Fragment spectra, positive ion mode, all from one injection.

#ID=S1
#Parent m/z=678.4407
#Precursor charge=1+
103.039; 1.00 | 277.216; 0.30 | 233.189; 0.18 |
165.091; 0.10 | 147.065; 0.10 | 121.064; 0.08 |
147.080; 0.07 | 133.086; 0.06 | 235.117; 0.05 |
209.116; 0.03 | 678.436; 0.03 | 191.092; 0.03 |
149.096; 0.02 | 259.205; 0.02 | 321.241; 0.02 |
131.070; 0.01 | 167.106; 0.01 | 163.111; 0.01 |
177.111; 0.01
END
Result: C34H64NO12+; most likely C34H60O12 as [M+NH4]+. No structure assigned. Estimated probability 0.99. Observed at 15.7 min.
Chance of each structure for C34H60O12 [M+NH4]+: CC(C)(C)CC(C)(C)c1ccc(OCCOCCOCCOCCOCCOCCOCCOCCOCCOCC(=O)O)cc1 (in silico): 14% | CCCCCCCCc1ccc(OCCOCCOCCOCCOCCOCCOCCOCCOCCOCC(=O)O)cc1: 14% | not listed: 72%
Peak formulas, by exact mass: 103.039 C4H7O3+ | 121.064 C8H9O+ | 133.086 C6H13O3+ | 147.065 C6H11O4+ | 147.080 C10H11O+ | 165.091 C10H13O2+ | 233.189 C16H25O+ | 235.117 C10H19O6+ | 277.216 C18H29O2+ | 678.436 C34H64NO12+ (precursor)

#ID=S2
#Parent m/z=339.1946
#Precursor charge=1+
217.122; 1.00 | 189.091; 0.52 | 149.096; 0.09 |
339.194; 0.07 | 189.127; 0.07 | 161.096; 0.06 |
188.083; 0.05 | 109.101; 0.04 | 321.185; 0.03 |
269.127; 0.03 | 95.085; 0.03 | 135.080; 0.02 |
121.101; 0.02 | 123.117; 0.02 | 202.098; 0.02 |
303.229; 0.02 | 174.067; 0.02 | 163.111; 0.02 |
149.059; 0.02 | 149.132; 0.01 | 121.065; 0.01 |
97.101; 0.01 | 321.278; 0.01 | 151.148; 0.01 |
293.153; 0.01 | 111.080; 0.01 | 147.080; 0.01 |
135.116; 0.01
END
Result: Composition C22H27O3+; not identified further. Estimated probability 1.00. Observed at 15.8 min.
Peak formulas, by exact mass: 149.096 C10H13O+ | 161.096 C11H13O+ | 189.091 C12H13O2+ | 189.127 C13H17O+ | 217.122 C14H17O2+ | 339.194 C22H27O3+ (precursor)

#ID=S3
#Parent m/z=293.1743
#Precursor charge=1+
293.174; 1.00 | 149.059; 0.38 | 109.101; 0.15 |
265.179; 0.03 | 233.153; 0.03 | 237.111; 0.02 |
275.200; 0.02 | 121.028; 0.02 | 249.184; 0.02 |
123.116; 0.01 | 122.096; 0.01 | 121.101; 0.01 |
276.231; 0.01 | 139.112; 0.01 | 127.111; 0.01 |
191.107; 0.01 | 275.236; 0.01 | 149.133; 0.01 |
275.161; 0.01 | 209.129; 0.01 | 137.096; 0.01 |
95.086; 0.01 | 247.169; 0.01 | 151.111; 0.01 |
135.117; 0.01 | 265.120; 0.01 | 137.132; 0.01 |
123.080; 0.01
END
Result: Composition C17H25O4+; not identified further. Estimated probability 1.00. Observed at 12.9 min.
Peak formulas, by exact mass: 109.101 C8H13+ | 121.028 C7H5O2+ | 149.059 C9H9O2+ | 233.153 C15H21O2+ (C2H4O2 lost) | 237.111 C13H17O4+ (C4H8 lost) | 249.184 C16H25O2+ (CO2 lost) | 265.179 C16H25O3+ (CO lost) | 293.174 C17H25O4+ (precursor)

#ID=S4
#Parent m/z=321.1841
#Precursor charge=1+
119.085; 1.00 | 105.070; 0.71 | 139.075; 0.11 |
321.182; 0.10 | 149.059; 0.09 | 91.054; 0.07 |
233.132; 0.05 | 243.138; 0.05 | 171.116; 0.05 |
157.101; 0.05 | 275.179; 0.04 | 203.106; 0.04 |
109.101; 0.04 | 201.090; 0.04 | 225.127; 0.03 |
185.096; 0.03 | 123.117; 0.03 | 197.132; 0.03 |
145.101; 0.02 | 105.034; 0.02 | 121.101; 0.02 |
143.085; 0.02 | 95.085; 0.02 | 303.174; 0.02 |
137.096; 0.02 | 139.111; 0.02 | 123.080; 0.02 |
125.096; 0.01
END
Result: Composition C22H25O2+; not identified further. Estimated probability 1.00. Observed at 13.9 min.
Peak formulas, by exact mass: 91.054 C7H7+ | 105.070 C8H9+ | 109.101 C8H13+ | 119.085 C9H11+ | 139.075 C8H11O2+ | 149.059 C9H9O2+ | 157.101 C12H13+ | 171.116 C13H15+ | 203.106 C13H15O2+ | 233.132 C18H17+ (C4H8O2 lost) | 243.138 C16H19O2+ (C6H6 lost) | 275.179 C21H23+ (CH2O2 lost) | 321.182 C22H25O2+ (precursor)

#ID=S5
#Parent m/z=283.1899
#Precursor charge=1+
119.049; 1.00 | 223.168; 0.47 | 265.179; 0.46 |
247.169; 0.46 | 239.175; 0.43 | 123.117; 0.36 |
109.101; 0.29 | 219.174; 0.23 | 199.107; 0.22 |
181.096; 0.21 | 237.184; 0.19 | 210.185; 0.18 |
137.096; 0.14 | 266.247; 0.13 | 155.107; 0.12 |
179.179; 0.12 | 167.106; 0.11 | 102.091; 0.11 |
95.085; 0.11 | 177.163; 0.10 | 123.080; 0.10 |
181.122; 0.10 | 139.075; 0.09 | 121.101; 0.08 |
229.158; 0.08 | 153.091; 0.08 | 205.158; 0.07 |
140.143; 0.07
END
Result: Best ion formula, uncertain: C16H27O4+. Estimated probability 0.90. Observed at 6.2 min.
Peak formulas, by exact mass: 95.085 C7H11+ | 109.101 C8H13+ | 119.049 C8H7O+ | 121.101 C9H13+ | 123.080 C8H11O+ | 123.117 C9H15+ | 137.096 C9H13O+ | 139.075 C8H11O2+ | 153.091 C9H13O2+ | 155.107 C9H15O2+ | 167.106 C10H15O2+ | 177.163 C13H21+ | 179.179 C13H23+ | 181.122 C11H17O2+ | 205.158 C14H21O+ (C2H6O3 lost) | 219.174 C15H23O+ (CH2O2 + H2O lost) | 223.168 C14H23O2+ (C2H4O2 lost) | 229.158 C16H21O+ (3 H2O lost) | 237.184 C15H25O2+ (CH2O2 lost) | 247.169 C16H23O2+ (2 H2O lost) | 265.179 C16H25O3+ (H2O lost)

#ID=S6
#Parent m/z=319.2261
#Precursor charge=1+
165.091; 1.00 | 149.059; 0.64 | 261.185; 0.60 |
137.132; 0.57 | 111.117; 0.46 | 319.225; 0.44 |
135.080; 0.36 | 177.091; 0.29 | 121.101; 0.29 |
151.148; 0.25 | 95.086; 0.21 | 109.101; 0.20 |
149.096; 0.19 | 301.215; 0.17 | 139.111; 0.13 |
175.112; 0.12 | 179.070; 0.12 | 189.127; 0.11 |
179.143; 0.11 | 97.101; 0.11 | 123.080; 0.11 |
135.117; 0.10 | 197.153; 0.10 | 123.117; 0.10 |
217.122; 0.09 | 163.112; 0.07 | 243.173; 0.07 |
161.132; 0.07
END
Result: Composition C20H31O3+; not identified further. Estimated probability 0.99. Observed at 15.3 min.
Peak formulas, by exact mass: 95.086 C7H11+ | 97.101 C7H13+ | 109.101 C8H13+ | 111.117 C8H15+ | 121.101 C9H13+ | 123.080 C8H11O+ | 123.117 C9H15+ | 135.080 C9H11O+ | 135.117 C10H15+ | 137.132 C10H17+ | 139.111 C9H15O+ | 149.059 C9H9O2+ | 149.096 C10H13O+ | 151.148 C11H19+ | 161.132 C12H17+ | 163.112 C11H15O+ | 165.091 C10H13O2+ | 175.112 C12H15O+ | 177.091 C11H13O2+ | 179.070 C10H11O3+ | 179.143 C12H19O+ | 189.127 C13H17O+ | 197.153 C12H21O2+ | 217.122 C14H17O2+ | 243.173 C17H23O+ (C3H8O2 lost) | 261.185 C17H25O2+ (C3H6O lost) | 301.215 C20H29O2+ (H2O lost) | 319.225 C20H31O3+ (precursor)

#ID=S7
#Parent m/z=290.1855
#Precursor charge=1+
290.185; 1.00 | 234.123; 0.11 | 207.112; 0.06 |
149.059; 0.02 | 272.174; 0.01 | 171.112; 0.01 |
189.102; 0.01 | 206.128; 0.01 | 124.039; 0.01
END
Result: C16H24N3O2+; most likely C16H23N3O2 as [M+H]+. No structure assigned. Estimated probability 0.77. Observed at 10.7 min.
Peak formulas, by exact mass: 124.039 C6H6NO2+ | 149.059 C9H9O2+ | 171.112 C8H15N2O2+ | 189.102 C11H13N2O+ | 206.128 C11H16N3O+ (C5H8O lost) | 207.112 C11H15N2O2+ (C5H9N lost) | 234.123 C12H16N3O2+ (C4H8 lost) | 272.174 C16H22N3O+ (H2O lost) | 290.185 C16H24N3O2+ (precursor)

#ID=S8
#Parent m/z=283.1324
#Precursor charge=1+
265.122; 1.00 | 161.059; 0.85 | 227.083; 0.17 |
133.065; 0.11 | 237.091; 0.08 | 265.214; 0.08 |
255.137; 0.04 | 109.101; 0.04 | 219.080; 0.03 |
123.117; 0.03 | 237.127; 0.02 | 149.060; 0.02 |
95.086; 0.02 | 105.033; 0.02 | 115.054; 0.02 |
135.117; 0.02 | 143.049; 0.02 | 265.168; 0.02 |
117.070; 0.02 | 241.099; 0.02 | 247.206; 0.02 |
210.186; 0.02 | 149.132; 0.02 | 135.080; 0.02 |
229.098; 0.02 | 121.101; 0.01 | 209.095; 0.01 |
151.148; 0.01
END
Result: Composition C18H19O3+; not identified further. Estimated probability 0.92. Observed at 9.6 min.
Peak formulas, by exact mass: 109.101 C8H13+ | 133.065 C9H9O+ | 161.059 C10H9O2+ | 237.091 C16H13O2+ (C2H6O lost) | 255.137 C17H19O2+ (CO lost) | 265.122 C18H17O2+ (H2O lost)

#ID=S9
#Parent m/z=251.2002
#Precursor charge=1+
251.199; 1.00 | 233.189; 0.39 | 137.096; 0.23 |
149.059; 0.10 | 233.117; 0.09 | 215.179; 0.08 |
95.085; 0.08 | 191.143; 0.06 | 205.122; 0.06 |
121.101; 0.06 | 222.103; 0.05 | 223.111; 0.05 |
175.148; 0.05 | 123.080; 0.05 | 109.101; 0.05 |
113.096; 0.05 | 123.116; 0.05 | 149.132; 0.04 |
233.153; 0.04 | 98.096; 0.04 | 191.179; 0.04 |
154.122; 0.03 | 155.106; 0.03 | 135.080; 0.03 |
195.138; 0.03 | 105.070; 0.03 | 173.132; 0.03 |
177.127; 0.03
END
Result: Composition C16H27O2+; not identified further. Estimated probability 1.00. Observed at 13.0 min.
Peak formulas, by exact mass: 95.085 C7H11+ | 105.070 C8H9+ | 109.101 C8H13+ | 113.096 C7H13O+ | 121.101 C9H13+ | 123.080 C8H11O+ | 123.116 C9H15+ | 135.080 C9H11O+ | 137.096 C9H13O+ | 149.132 C11H17+ | 155.106 C9H15O2+ (C7H12 lost) | 173.132 C13H17+ (C3H10O2 lost) | 175.148 C13H19+ (C3H8O2 lost) | 177.127 C12H17O+ (C4H10O lost) | 191.143 C13H19O+ (C3H8O lost) | 191.179 C14H23+ (C2H4O2 lost) | 195.138 C12H19O2+ (C4H8 lost) | 215.179 C16H23+ (2 H2O lost) | 233.189 C16H25O+ (H2O lost) | 251.199 C16H27O2+ (precursor)

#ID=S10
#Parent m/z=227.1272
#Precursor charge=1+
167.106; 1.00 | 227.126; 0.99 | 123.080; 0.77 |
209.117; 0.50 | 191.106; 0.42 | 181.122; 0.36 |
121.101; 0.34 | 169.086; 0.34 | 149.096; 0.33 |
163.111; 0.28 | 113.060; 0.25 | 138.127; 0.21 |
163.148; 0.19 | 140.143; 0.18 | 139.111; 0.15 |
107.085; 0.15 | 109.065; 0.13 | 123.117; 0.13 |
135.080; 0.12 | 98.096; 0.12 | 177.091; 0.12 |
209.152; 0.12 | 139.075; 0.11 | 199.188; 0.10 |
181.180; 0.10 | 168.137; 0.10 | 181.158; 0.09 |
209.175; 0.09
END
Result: C12H19O4+; most likely C12H18O4 as [M+H]+. No structure assigned. Estimated probability 0.88. Observed at 4.5 min.
Peak formulas, by exact mass: 107.085 C8H11+ | 109.065 C7H9O+ | 113.060 C6H9O2+ | 121.101 C9H13+ | 123.080 C8H11O+ | 123.117 C9H15+ | 135.080 C9H11O+ (C3H8O3 lost) | 139.075 C8H11O2+ (C4H8O2 lost) | 139.111 C9H15O+ (C3H4O3 lost) | 149.096 C10H13O+ (C2H6O3 lost) | 163.111 C11H15O+ (CH2O2 + H2O lost) | 167.106 C10H15O2+ (C2H4O2 lost) | 169.086 C9H13O3+ (C3H6O lost) | 177.091 C11H13O2+ (CH6O2 lost) | 181.122 C11H17O2+ (CH2O2 lost) | 191.106 C12H15O2+ (2 H2O lost) | 209.117 C12H17O3+ (H2O lost) | 227.126 C12H19O4+ (precursor)

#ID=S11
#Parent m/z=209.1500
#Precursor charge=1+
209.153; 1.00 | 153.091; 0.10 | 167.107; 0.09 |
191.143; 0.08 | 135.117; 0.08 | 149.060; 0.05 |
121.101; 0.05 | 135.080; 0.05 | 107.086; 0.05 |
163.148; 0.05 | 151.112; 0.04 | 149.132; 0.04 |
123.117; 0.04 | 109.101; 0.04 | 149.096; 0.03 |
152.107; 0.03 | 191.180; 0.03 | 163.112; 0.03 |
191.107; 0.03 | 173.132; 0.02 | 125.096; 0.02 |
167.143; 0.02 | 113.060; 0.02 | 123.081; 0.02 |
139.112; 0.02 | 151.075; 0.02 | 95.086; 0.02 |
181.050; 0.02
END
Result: Composition C13H21O2+; not identified further. Estimated probability 0.92. Observed at 7.6 min.
Peak formulas, by exact mass: 95.086 C7H11+ | 107.086 C8H11+ | 109.101 C8H13+ | 113.060 C6H9O2+ (C7H12 lost) | 121.101 C9H13+ (C4H8O2 lost) | 123.081 C8H11O+ (C5H10O lost) | 123.117 C9H15+ (C4H6O2 lost) | 125.096 C8H13O+ (C5H8O lost) | 135.080 C9H11O+ (C4H10O lost) | 135.117 C10H15+ (C3H6O2 lost) | 139.112 C9H15O+ (C4H6O lost) | 149.096 C10H13O+ (C3H8O lost) | 149.132 C11H17+ (C2H4O2 lost) | 151.075 C9H11O2+ (C4H10 lost) | 151.112 C10H15O+ (C3H6O lost) | 153.091 C9H13O2+ (C4H8 lost) | 163.112 C11H15O+ (C2H6O lost) | 163.148 C12H19+ (CH2O2 lost) | 167.107 C10H15O2+ (C3H6 lost) | 167.143 C11H19O+ (C2H2O lost) | 173.132 C13H17+ (2 H2O lost) | 191.143 C13H19O+ (H2O lost) | 209.153 C13H21O2+ (precursor)

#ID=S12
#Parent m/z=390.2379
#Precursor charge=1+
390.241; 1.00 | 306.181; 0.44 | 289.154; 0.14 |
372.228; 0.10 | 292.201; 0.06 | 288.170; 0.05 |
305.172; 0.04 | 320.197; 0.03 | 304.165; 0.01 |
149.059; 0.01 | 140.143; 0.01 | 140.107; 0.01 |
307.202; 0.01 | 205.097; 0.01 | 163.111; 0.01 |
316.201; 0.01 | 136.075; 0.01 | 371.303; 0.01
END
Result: C21H32N3O4+; most likely C21H31N3O4 as [M+H]+. No structure assigned. Estimated probability 0.93. Observed at 10.3 min.
Peak formulas, by exact mass: 288.170 C16H22N3O2+ | 289.154 C16H21N2O3+ | 292.201 C16H26N3O2+ (C5H6O2 lost) | 306.181 C16H24N3O3+ (C5H8O lost) | 320.197 C17H26N3O3+ (C4H6O lost) | 372.228 C21H30N3O3+ (H2O lost) | 390.241 C21H32N3O4+ (precursor)

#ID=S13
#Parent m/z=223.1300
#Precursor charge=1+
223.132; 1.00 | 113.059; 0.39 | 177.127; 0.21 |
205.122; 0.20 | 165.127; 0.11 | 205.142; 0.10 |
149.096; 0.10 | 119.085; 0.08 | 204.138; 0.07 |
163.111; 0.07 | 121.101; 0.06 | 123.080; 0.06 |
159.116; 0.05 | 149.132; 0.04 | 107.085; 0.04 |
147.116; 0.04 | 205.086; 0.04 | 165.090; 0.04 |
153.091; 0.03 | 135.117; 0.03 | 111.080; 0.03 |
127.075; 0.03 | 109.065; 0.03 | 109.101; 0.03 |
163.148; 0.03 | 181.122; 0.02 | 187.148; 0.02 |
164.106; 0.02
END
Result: Composition C13H19O3+; not identified further. Estimated probability 0.92. Observed at 5.6 min.
Peak formulas, by exact mass: 107.085 C8H11+ | 109.065 C7H9O+ | 109.101 C8H13+ | 111.080 C7H11O+ | 113.059 C6H9O2+ | 119.085 C9H11+ | 121.101 C9H13+ | 123.080 C8H11O+ | 127.075 C7H11O2+ (C6H8O lost) | 135.117 C10H15+ (C3H4O3 lost) | 147.116 C11H15+ (C2H4O3 lost) | 149.096 C10H13O+ (C3H6O2 lost) | 149.132 C11H17+ (C2H2O3 lost) | 153.091 C9H13O2+ (C4H6O lost) | 159.116 C12H15+ (CH2O2 + H2O lost) | 163.111 C11H15O+ (C2H4O2 lost) | 165.090 C10H13O2+ (C3H6O lost) | 165.127 C11H17O+ (C2H2O2 lost) | 177.127 C12H17O+ (CH2O2 lost) | 181.122 C11H17O2+ (C2H2O lost) | 205.122 C13H17O2+ (H2O lost) | 223.132 C13H19O3+ (precursor)

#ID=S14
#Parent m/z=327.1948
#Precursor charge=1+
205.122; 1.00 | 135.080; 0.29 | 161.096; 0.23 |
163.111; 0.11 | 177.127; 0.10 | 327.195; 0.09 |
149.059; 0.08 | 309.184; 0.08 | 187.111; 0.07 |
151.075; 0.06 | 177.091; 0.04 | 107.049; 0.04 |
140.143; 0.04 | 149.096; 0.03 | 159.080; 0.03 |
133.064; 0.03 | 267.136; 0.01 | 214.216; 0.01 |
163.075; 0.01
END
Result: Composition C21H27O3+; not identified further. Estimated probability 0.99. Observed at 16.9 min.
Peak formulas, by exact mass: 135.080 C9H11O+ | 149.059 C9H9O2+ | 151.075 C9H11O2+ | 161.096 C11H13O+ | 163.111 C11H15O+ | 177.091 C11H13O2+ | 177.127 C12H17O+ | 187.111 C13H15O+ | 205.122 C13H17O2+ | 309.184 C21H25O2+ (H2O lost) | 327.195 C21H27O3+ (precursor)

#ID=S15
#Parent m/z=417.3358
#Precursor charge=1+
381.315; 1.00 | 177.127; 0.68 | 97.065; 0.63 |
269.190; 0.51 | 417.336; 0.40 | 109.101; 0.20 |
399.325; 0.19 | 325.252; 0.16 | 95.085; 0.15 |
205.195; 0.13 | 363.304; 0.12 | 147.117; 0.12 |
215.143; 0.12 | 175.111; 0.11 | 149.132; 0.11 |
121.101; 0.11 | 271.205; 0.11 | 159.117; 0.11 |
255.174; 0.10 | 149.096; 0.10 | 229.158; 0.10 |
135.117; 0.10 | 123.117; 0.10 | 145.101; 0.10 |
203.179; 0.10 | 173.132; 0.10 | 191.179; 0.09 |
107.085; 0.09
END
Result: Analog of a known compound (CC(CCCC(C)C1CCC2C3C(O)C=C4CC(=O)CCC4(C)C3CCC12C)C(=O)O); mass difference -13.9793, +H2 -O. Formula C27H44O3, [M+H]+. The scaffold is a hypothesis. Observed at 15.2 min.
Peak formulas, by exact mass: 95.085 C7H11+ | 97.065 C6H9O+ | 107.085 C8H11+ | 109.101 C8H13+ | 135.117 C10H15+ | 145.101 C11H13+ | 147.117 C11H15+ | 149.096 C10H13O+ | 149.132 C11H17+ | 159.117 C12H15+ | 173.132 C13H17+ | 175.111 C12H15O+ | 177.127 C12H17O+ | 215.143 C15H19O+ | 229.158 C16H21O+ | 271.205 C19H27O+ | 363.304 C27H39+ (3 H2O lost) | 381.315 C27H41O+ (2 H2O lost) | 399.325 C27H43O2+ (H2O lost) | 417.336 C27H45O3+ (precursor)

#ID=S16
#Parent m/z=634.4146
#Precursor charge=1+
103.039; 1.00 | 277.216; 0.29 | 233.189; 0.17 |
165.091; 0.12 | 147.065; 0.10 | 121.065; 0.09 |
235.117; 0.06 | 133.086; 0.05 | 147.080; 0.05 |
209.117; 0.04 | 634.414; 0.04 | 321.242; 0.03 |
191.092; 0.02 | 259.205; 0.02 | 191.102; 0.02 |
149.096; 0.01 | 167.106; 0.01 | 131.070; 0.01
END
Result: C32H60NO11+; most likely C32H56O11 as [M+NH4]+. No structure assigned. Estimated probability 0.92. Observed at 16.0 min.
Chance of each structure for C32H56O11 [M+NH4]+: CC(C)(C)CC(C)(C)c1ccc(OCCOCCOCCOCCOCCOCCOCCOCCOCC(=O)O)cc1 (in silico): 16% | CCCCCCCCc1ccc(OCCOCCOCCOCCOCCOCCOCCOCCOCC(=O)O)cc1: 7% | CCCCCCCCc1ccccc1OCCOCCOCCOCCOCCOCCOCCOCCOCC(=O)O: 4% | not listed: 73%
Peak formulas, by exact mass: 103.039 C4H7O3+ | 121.065 C8H9O+ | 133.086 C6H13O3+ | 147.065 C6H11O4+ | 147.080 C10H11O+ | 165.091 C10H13O2+ | 209.117 C12H17O3+ | 233.189 C16H25O+ | 235.117 C10H19O6+ | 277.216 C18H29O2+ | 634.414 C32H60NO11+ (precursor)

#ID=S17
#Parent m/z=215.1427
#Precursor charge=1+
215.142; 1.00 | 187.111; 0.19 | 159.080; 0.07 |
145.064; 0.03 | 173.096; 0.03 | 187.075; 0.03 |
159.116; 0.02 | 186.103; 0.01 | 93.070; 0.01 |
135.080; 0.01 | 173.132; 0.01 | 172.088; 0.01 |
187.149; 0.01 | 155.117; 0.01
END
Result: Composition C15H19O+; not identified further. Estimated probability 1.00. Observed at 10.4 min.
Peak formulas, by exact mass: 93.070 C7H9+ | 135.080 C9H11O+ (C6H8 lost) | 145.064 C10H9O+ (C5H10 lost) | 159.080 C11H11O+ (C4H8 lost) | 159.116 C12H15+ (C3H4O lost) | 173.096 C12H13O+ (C3H6 lost) | 173.132 C13H17+ (C2H2O lost) | 187.111 C13H15O+ (C2H4 lost) | 215.142 C15H19O+ (precursor)

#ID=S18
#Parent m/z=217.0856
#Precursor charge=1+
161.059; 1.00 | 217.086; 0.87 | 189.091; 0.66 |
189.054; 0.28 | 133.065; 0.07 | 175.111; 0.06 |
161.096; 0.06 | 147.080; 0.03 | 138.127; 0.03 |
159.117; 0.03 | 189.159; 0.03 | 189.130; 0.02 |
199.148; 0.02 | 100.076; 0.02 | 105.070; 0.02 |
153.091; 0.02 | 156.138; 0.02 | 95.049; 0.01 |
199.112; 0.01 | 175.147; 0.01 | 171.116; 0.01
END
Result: Composition C13H13O3+; not identified further. Estimated probability 1.00. Observed at 5.7 min.
Peak formulas, by exact mass: 133.065 C9H9O+ (C4H4O2 lost) | 161.059 C10H9O2+ (C3H4O lost) | 161.096 C11H13O+ (C2O2 lost) | 189.054 C11H9O3+ (C2H4 lost) | 189.091 C12H13O2+ (CO lost) | 217.086 C13H13O3+ (precursor)

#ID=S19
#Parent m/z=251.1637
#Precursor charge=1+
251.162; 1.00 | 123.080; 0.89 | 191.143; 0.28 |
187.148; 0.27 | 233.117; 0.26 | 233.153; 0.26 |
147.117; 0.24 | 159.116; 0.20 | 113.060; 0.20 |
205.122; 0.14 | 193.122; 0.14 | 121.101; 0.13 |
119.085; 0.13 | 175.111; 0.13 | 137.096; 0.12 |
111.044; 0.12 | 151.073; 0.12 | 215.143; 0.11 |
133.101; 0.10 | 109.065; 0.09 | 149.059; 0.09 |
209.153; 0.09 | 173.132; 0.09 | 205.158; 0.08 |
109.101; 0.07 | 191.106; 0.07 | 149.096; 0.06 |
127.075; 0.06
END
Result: Composition C15H23O3+; not identified further. Estimated probability 1.00. Observed at 5.0 min.
Peak formulas, by exact mass: 109.065 C7H9O+ | 109.101 C8H13+ | 111.044 C6H7O2+ | 113.060 C6H9O2+ | 119.085 C9H11+ | 121.101 C9H13+ | 123.080 C8H11O+ | 127.075 C7H11O2+ | 133.101 C10H13+ | 137.096 C9H13O+ | 147.117 C11H15+ | 149.059 C9H9O2+ | 149.096 C10H13O+ | 159.116 C12H15+ (C3H8O3 lost) | 173.132 C13H17+ (C2H6O3 lost) | 175.111 C12H15O+ (C3H8O2 lost) | 187.148 C14H19+ (CH2O2 + H2O lost) | 191.106 C12H15O2+ (C3H8O lost) | 191.143 C13H19O+ (C2H4O2 lost) | 193.122 C12H17O2+ (C3H6O lost) | 205.122 C13H17O2+ (C2H6O lost) | 205.158 C14H21O+ (CH2O2 lost) | 209.153 C13H21O2+ (C2H2O lost) | 215.143 C15H19O+ (2 H2O lost) | 233.153 C15H21O2+ (H2O lost) | 251.162 C15H23O3+ (precursor)

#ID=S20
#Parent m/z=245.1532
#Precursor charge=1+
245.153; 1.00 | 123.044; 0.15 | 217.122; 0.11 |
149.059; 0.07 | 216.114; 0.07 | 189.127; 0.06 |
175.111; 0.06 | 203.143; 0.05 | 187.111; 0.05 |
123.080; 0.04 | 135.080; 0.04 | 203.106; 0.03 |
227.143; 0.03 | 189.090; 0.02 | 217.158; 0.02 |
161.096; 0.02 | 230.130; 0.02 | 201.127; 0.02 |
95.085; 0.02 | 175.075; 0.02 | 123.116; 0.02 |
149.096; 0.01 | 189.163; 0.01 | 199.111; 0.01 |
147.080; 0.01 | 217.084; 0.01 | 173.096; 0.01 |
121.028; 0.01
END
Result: Composition C16H21O2+; not identified further. Estimated probability 0.93. Observed at 11.4 min.
Peak formulas, by exact mass: 95.085 C7H11+ | 121.028 C7H5O2+ | 123.044 C7H7O2+ | 123.080 C8H11O+ | 123.116 C9H15+ | 135.080 C9H11O+ | 147.080 C10H11O+ (C6H10O lost) | 149.059 C9H9O2+ (C7H12 lost) | 149.096 C10H13O+ (C6H8O lost) | 161.096 C11H13O+ (C5H8O lost) | 173.096 C12H13O+ (C4H8O lost) | 175.075 C11H11O2+ (C5H10 lost) | 175.111 C12H15O+ (C4H6O lost) | 187.111 C13H15O+ (C3H6O lost) | 189.090 C12H13O2+ (C4H8 lost) | 189.127 C13H17O+ (C3H4O lost) | 189.163 C14H21+ (C2O2 lost) | 199.111 C14H15O+ (C2H6O lost) | 201.127 C14H17O+ (C2H4O lost) | 203.106 C13H15O2+ (C3H6 lost) | 203.143 C14H19O+ (C2H2O lost) | 216.114 C14H16O2+• | 217.122 C14H17O2+ (C2H4 lost) | 217.158 C15H21O+ (CO lost) | 227.143 C16H19O+ (H2O lost) | 230.130 C15H18O2+• | 245.153 C16H21O2+ (precursor)

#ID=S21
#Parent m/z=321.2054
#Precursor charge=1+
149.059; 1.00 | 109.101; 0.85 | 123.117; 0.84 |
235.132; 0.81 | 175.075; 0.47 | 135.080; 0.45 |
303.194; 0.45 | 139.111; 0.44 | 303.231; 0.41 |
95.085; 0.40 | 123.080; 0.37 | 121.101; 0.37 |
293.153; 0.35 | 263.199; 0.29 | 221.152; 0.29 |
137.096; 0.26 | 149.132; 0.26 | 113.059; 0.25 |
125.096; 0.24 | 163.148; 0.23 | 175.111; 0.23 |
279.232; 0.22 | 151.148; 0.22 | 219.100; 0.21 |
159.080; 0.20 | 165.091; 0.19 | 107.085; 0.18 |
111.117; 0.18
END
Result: Best ion formula, uncertain: C19H29O4+. Estimated probability 0.81. Observed at 11.4 min.
Peak formulas, by exact mass: 95.085 C7H11+ | 107.085 C8H11+ | 109.101 C8H13+ | 111.117 C8H15+ | 113.059 C6H9O2+ | 121.101 C9H13+ | 123.080 C8H11O+ | 123.117 C9H15+ | 125.096 C8H13O+ | 135.080 C9H11O+ | 137.096 C9H13O+ | 139.111 C9H15O+ | 149.059 C9H9O2+ | 149.132 C11H17+ | 151.148 C11H19+ | 159.080 C11H11O+ | 163.148 C12H19+ | 165.091 C10H13O2+ | 175.075 C11H11O2+ | 175.111 C12H15O+ | 219.100 C13H15O3+ | 221.152 C14H21O2+ | 235.132 C14H19O3+ (C5H10O lost) | 263.199 C17H27O2+ (C2H2O2 lost) | 303.194 C19H27O3+ (H2O lost)

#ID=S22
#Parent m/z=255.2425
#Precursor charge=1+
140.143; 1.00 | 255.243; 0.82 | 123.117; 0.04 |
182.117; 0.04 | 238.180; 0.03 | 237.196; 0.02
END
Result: Composition C15H31N2O+; not identified further. Estimated probability 0.99. Observed at 3.7 min.
Peak formulas, by exact mass: 140.143 C9H18N+ | 255.243 C15H31N2O+ (precursor)

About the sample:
Source: Homo sapiens
MS platform: LTQ Orbitrap Velos
Preparation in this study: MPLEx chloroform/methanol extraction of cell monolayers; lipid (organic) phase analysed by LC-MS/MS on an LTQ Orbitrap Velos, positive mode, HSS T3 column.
Material: primary human airway epithelial cells
Method: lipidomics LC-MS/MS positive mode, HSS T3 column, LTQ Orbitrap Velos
Time: 12 h
Treatment: mock infection
Study: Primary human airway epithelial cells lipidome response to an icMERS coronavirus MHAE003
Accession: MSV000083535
